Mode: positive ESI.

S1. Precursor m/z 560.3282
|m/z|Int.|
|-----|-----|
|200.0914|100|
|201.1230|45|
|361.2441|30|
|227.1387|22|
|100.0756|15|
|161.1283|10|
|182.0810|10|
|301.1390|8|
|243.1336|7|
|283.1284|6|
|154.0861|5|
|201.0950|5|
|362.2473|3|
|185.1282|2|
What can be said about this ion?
Ion C25H46N5O9+, likely [M+H]+ of C25H45N5O9; structure open. It comes off at 165 s.
Chance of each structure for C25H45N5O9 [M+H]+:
  CC(=O)NCCCCCN(O)C(=O)CCC(=O)NCCCCCN(O)C(=O)CCC(=O)NC(C(=O)O)C(C)C (in silico) (0.05)
  CC(=O)NCCCCCN(O)C(=O)CCC(=O)NCCCCCN(O)C(=O)CCC(=O)NCCCCC(=O)O (in silico) (0.05)
  CC(=O)N(O)CCCCCNC(=O)CCC(=O)N(O)CCCCCNC(=O)CCC(=O)N(O)CCCCC=O (in silico) (0.04)
  other (0.86)
Annotated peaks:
  100.0756 C5H10NO+
  154.0861 C8H12NO2+
  161.1283 C7H17N2O2+
  182.0810 C9H12NO3+
  200.0914 C9H14NO4+
  227.1387 C11H19N2O3+
  243.1336 C11H19N2O4+
  283.1284 C13H19N2O5+
  301.1390 C13H21N2O6+
  361.2441 C16H33N4O5+

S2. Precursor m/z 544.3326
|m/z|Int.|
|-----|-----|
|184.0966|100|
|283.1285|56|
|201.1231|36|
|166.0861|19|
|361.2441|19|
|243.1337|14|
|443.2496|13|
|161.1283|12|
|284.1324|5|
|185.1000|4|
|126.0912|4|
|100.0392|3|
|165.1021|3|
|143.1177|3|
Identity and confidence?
Ion C25H46N5O8+, likely [M+H]+ of C25H45N5O8; structure open. Likely class: Fatty Acyls. It comes off at 163 s.
Annotated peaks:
  126.0912 C7H12NO+
  161.1283 C7H17N2O2+
  166.0861 C9H12NO2+
  184.0966 C9H14NO3+
  243.1337 C11H19N2O4+
  283.1285 C13H19N2O5+
  361.2441 C16H33N4O5+
  443.2496 C20H35N4O7+

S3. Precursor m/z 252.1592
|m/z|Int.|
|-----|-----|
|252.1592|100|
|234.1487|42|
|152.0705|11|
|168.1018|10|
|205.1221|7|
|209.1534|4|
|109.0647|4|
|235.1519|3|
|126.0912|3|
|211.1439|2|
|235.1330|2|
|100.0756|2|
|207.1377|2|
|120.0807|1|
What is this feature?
Ion formula C14H22NO3+; adduct and structure open. It comes off at 169 s.
Annotated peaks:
  100.0756 C5H10NO+
  109.0647 C7H9O+
  126.0912 C7H12NO+
  152.0705 C8H10NO2+
  168.1018 C9H14NO2+ (loss of C5H8O)
  205.1221 C13H17O2+ (loss of CH5NO)
  207.1377 C13H19O2+ (loss of CH3NO)
  209.1534 C13H21O2+ (loss of HNCO)
  234.1487 C14H20NO2+ (loss of H2O)
  235.1330 C14H19O3+ (loss of NH3)
  252.1592 precursor

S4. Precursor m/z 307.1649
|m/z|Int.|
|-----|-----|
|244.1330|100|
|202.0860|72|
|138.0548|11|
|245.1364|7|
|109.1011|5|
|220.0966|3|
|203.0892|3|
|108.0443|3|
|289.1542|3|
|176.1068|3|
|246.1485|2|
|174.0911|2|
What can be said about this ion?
Tentative composition C16H23N2O4+. It comes off at 190 s.
Annotated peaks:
  109.1011 C8H13+
  138.0548 C7H8NO2+
  202.0860 C12H12NO2+
  244.1330 C15H18NO2+ (loss of CH5NO2)

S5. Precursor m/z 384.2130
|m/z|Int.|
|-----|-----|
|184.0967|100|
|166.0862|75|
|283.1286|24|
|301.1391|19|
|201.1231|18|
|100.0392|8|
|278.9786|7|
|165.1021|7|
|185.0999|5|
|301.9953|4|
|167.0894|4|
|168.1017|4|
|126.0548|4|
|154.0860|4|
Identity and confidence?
Tentative composition C18H30N3O6+. It comes off at 186 s.
Annotated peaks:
  100.0392 C4H6NO2+
  165.1021 C9H13N2O+
  166.0862 C9H12NO2+
  184.0967 C9H14NO3+
  283.1286 C13H19N2O5+
  301.1391 C13H21N2O6+ (loss of C5H9N)

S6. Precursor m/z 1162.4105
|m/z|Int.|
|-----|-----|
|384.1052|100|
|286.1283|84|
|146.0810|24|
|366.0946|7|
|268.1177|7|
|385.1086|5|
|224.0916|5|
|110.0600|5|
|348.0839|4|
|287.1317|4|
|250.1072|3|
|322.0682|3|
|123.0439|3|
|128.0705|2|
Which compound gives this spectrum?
Unassigned. It comes off at 176 s.

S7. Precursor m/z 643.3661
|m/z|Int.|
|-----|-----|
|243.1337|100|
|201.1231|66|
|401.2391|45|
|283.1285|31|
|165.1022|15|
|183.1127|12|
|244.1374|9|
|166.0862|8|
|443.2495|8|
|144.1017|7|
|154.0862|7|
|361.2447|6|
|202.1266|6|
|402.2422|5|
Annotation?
C29H51N6O10+ fits the precursor and fragments; [M+H]+ of C29H50N6O10. Structure not assigned. It comes off at 195 s.
Annotated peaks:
  144.1017 C7H14NO2+
  154.0862 C8H12NO2+
  165.1022 C9H13N2O+
  166.0862 C9H12NO2+
  183.1127 C9H15N2O2+
  243.1337 C11H19N2O4+
  283.1285 C13H19N2O5+
  361.2447 C16H33N4O5+
  401.2391 C18H33N4O6+
  443.2495 C20H35N4O7+

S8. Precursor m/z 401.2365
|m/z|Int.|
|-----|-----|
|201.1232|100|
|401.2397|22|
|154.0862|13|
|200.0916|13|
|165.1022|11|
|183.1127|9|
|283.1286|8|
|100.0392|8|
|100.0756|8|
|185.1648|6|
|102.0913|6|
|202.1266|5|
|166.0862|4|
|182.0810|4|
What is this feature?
Ion formula C13H33N6O8+; adduct and structure open. May be an in-source fragment. It comes off at 166 s.
Annotated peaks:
  100.0392 C4H6NO2+
  100.0756 C5H10NO+
  102.0913 C5H12NO+
  154.0862 C8H12NO2+
  165.1022 C9H13N2O+
  166.0862 C9H12NO2+
  183.1127 C9H15N2O2+
  185.1648 C10H21N2O+
  200.0916 C9H14NO4+
  401.2397 precursor

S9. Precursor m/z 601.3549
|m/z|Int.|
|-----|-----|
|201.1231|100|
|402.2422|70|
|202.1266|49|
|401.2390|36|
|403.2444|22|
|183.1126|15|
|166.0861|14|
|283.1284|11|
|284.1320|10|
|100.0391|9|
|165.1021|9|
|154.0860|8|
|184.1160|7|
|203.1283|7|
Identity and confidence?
Ion C27H49N6O9+, likely [M+H]+ of C27H48N6O9; structure open. It comes off at 177 s.
Chance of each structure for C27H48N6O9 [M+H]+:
  deferrioxamine E, O=C1CCC(O)=NCCCCCN(O)C(=O)CCC(O)=NCCCCCN(O)C(=O)CCC(O)=NCCCCCN1O (0.23)
  other (0.77)
Annotated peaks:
  100.0391 C4H6NO2+
  154.0860 C8H12NO2+
  165.1021 C9H13N2O+
  166.0861 C9H12NO2+
  183.1126 C9H15N2O2+
  283.1284 C13H19N2O5+
  401.2390 C18H33N4O6+

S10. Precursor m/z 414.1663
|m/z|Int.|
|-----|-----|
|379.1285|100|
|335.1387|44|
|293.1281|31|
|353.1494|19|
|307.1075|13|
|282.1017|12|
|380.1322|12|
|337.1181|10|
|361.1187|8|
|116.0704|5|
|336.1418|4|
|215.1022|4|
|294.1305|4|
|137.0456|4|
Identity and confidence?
No annotation. It comes off at 199 s.

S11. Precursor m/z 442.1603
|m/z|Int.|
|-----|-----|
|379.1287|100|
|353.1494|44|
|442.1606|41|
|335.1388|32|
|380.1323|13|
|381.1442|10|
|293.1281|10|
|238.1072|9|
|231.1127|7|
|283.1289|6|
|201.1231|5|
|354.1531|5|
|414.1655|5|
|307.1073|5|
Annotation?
Ion C22H24N3O7+, likely [M+H]+ of C22H23N3O7; structure open. It comes off at 192 s.
Annotated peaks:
  231.1127 C13H15N2O2+
  238.1072 C12H16NO4+
  283.1289 C13H19N2O5+
  293.1281 C18H17N2O2+
  307.1073 C18H15N2O3+
  335.1388 C20H19N2O3+
  353.1494 C20H21N2O4+ (loss of C2H3NO3)
  379.1287 C21H19N2O5+ (loss of CH5NO2)
  381.1442 C21H21N2O5+ (loss of CH3NO2)
  414.1655 C21H24N3O6+ (loss of CO)
  442.1606 precursor

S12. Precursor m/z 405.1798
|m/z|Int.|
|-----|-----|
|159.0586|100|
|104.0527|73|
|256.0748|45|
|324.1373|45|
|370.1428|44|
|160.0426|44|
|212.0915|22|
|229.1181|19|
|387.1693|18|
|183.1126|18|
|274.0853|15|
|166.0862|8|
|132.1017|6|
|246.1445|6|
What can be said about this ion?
Ion C16H29N4O6S+, likely [M+H]+ of C16H28N4O6S; structure open. Likely class: Polypeptides. It comes off at 182 s.
Chance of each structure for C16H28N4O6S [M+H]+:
  CSCCC(NC=O)C(=O)NC(CC(N)=O)C(=O)NC(CC(C)C)C(=O)O (in silico) (0.09)
  CCC(C)C(NC(=O)C(CC(N)=O)NC(=O)C(CCSC)NC=O)C(=O)O (in silico) (0.03)
  other (0.88)
Annotated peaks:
  104.0527 C4H10NS+
  132.1017 C6H14NO2+
  159.0586 C6H11N2OS+
  160.0426 C6H10NO2S+
  166.0862 C9H12NO2+
  183.1126 C9H15N2O2+
  212.0915 C10H14NO4+
  229.1181 C10H17N2O4+
  246.1445 C10H20N3O4+
  256.0748 C10H14N3O3S+
  274.0853 C10H16N3O4S+
  324.1373 C15H22N3O3S+ (loss of CH7NO3)
  370.1428 C16H24N3O5S+ (loss of H2O + NH3)
  387.1693 C16H27N4O5S+ (loss of H2O)

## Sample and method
Sample origin: Streptomyces sp.
MS platform: Q Exactive
Sample metadata: material: culture extract; extract: methanol; medium: ISP-2 agar; method: C18 reversed phase, positive mode DDA, Q Exactive; time: 14 days
Title: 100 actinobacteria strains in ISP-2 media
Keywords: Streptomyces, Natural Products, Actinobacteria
